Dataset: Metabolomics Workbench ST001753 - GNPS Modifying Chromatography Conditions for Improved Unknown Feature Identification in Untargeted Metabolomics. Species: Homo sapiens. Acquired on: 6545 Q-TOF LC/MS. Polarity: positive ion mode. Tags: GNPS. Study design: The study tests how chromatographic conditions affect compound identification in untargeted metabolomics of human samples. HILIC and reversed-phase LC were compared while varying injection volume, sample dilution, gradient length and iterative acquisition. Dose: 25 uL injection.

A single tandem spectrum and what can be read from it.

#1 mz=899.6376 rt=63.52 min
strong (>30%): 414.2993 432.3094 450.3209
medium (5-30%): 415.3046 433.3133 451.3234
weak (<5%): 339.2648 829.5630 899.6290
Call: Ion formula C52H87N2O10+; adduct and structure open. (p = 0.97).
Annotated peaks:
  414.2993 C26H40NO3+
  432.3094 C26H42NO4+
  450.3209 C26H44NO5+
  899.6290 C52H87N2O10+ (precursor)
